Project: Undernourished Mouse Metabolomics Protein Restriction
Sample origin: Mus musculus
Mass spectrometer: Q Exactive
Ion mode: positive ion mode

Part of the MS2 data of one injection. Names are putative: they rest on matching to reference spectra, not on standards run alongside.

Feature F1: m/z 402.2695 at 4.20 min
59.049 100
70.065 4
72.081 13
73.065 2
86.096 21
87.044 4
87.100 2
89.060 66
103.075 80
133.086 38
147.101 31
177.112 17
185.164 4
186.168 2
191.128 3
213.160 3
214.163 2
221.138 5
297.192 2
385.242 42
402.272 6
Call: Composition C17H40NO9+; not identified further. Class: Organooxygen compounds. (p = 1.00)

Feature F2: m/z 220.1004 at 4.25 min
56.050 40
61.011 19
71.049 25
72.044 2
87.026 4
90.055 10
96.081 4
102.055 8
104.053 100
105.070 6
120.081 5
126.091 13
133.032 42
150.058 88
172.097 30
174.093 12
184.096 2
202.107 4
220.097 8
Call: [M+H]+, C9H17NO3S, CCCC(=O)NC(CCSC)C(=O)O, Met-C4:0 [level 2]

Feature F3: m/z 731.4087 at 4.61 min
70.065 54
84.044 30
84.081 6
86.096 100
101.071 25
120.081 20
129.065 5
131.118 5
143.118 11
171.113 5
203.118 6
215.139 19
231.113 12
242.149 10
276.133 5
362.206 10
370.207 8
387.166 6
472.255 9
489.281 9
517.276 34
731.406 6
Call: Ion C35H55N8O9+, likely [M+H]+ of C35H54N8O9; structure open. Class: Polypeptides. (p = 0.96)

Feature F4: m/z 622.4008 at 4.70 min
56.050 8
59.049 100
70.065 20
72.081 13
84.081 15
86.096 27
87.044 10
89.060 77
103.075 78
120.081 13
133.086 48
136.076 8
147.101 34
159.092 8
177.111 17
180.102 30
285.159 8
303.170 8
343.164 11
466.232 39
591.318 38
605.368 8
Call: Composition C27H60NO14+; not identified further. Class: Organooxygen compounds. (p = 0.98)

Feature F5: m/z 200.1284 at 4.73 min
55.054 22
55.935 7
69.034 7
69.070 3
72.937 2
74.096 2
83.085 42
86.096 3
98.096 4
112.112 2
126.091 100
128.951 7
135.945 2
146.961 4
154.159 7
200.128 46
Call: Ion C10H18NO3+, likely [M+H]+ of C10H17NO3; structure open. (p = 0.84)

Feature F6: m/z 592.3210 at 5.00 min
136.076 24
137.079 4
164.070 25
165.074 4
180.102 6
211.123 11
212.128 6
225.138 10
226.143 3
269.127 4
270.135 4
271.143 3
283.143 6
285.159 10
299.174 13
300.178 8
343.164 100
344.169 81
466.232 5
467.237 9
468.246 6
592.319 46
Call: Unknown.

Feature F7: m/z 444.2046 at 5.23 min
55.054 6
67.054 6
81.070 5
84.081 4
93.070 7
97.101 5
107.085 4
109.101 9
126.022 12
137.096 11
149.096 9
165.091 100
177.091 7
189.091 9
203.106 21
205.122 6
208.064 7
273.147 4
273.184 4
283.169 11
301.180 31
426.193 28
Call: Best ion formula, uncertain: C21H34NO7S+. This ion alone may not settle the call. (p = 0.81)

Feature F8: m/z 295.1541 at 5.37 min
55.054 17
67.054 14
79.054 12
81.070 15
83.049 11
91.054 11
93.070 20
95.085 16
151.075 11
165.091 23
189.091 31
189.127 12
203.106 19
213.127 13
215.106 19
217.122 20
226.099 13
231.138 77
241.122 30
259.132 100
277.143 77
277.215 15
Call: Ion C16H23O5+, likely [M+H]+ of C16H22O5; structure open. (p = 0.75).
Possible structures for C16H22O5 [M+H]+ (probability): 0.48 Tocopheronic acid, CC1=C(C)C(=O)C(CCC(C)(O)CCC(=O)O)=C(C)C1=O | 0.52 none of these

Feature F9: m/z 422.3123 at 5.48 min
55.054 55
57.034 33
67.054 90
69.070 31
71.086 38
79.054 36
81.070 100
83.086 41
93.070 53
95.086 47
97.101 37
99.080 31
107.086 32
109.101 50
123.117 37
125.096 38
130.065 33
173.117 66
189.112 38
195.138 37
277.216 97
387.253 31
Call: Composition C21H44NO7+; not identified further. Class: Fatty Acyls. (p = 0.97)

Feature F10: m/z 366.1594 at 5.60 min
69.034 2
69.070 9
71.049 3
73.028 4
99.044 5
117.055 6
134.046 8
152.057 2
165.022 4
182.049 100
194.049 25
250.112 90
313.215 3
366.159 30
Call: Ion C16H24N5O3S+, likely [M+H]+ of C16H23N5O3S; structure open. (p = 0.93).
Possible structures for C16H23N5O3S [M+H]+ (probability): 0.19 CSc1nc(NCC=C(C)C)c2ncn(C3CC(O)C(CO)O3)c2n1 (in silico) | 0.81 none of these

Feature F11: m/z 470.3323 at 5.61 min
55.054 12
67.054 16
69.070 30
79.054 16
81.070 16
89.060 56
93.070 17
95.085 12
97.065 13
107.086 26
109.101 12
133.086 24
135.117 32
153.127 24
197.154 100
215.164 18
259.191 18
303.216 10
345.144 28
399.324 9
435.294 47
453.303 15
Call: Ion C22H48NO9+, likely [M+NH4]+ of C22H44O9; structure open. (p = 0.96).
Possible structures for C22H44O9 [M+NH4]+ (probability): 0.12 O=C(CCCCCCCCCO)OCCOCCOCCOCCOCCOCCO (in silico) | 0.88 none of these

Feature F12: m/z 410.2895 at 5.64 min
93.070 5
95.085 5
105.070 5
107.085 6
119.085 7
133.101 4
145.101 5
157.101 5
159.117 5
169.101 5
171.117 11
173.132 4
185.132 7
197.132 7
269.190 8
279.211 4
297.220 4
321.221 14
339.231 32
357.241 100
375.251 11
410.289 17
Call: Level 3: related to the [M+NH4]+ ion of 3-Dehydrocholic acid, CC(CCC(=O)O)C1CCC2C3C(O)CC4CC(=O)CCC4(C)C3CC(O)C12C, with -CH2 (-14.0157 Da). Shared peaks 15, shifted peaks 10. Likely C23H36O5, observed as [M+NH4]+. The link is tentative.

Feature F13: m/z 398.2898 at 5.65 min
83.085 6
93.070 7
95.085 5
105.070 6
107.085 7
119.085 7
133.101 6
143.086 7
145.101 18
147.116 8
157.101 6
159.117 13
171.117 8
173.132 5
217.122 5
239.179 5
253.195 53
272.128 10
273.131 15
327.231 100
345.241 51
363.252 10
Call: Composition C22H40NO5+; not identified further. Class: Steroids and steroid derivatives. (p = 1.00)

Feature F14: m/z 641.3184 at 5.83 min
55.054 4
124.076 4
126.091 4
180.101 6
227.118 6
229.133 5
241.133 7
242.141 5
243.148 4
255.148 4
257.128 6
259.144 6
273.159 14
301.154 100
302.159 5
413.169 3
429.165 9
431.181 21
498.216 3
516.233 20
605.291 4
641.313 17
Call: Unknown.

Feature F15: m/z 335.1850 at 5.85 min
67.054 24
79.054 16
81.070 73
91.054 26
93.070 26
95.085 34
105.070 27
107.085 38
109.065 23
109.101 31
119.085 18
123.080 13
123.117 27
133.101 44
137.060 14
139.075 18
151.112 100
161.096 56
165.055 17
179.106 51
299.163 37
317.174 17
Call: Composition C19H27O5+; not identified further. (p = 0.99)

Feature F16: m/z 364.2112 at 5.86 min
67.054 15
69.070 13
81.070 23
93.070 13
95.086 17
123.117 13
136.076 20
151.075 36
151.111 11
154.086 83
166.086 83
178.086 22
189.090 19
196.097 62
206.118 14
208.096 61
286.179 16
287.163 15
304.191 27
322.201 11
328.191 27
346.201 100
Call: Ion C20H30NO5+, likely [M+H]+ of C20H29NO5; structure open. (p = 0.74)

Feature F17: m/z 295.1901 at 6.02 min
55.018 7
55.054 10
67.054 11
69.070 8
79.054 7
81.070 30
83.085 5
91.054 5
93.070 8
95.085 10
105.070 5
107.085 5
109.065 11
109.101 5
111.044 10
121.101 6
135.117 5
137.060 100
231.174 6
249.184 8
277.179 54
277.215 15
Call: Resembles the [M+H-2H2O]+ spectrum of FA 18:2;O3 (m/z 293.2111); the precursor differs by +O -CH2. (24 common, 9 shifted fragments) Ion formula C17H27O4+. The link is tentative.

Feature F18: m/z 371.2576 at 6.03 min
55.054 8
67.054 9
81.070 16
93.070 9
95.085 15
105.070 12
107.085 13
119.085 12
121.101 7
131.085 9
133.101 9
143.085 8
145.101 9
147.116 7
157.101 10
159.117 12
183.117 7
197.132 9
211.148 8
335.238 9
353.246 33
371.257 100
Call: Level 3: related to the [M+H-H2O]+ ion of 9-acetyl-17-hydroxy-10,14-dimethyl-20-oxahexacyclo[11.9.0.0<2,10>.0<4,9>.0<14, 19>.0<19,21>]docosane, CC(=O)C12CCCCC1CC1C3CC4OC45CC(O)CCC5(C)C3CCC12C, with +O -CH2 (+1.9793 Da). 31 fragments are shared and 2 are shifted. That gives C24H35O3+. Treat the relationship as a lead only.

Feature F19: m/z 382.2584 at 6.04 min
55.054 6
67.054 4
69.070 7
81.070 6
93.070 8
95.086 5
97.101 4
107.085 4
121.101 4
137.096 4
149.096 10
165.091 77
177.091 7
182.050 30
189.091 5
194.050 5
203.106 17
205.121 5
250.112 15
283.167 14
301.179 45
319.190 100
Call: Composition C21H36NO5+; not identified further. (p = 0.99)

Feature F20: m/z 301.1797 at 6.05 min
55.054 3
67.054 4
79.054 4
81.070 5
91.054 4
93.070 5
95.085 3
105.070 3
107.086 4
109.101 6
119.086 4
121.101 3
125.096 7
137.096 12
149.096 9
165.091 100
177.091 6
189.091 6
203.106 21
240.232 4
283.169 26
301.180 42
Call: Composition C19H25O3+; not identified further. (p = 0.96)
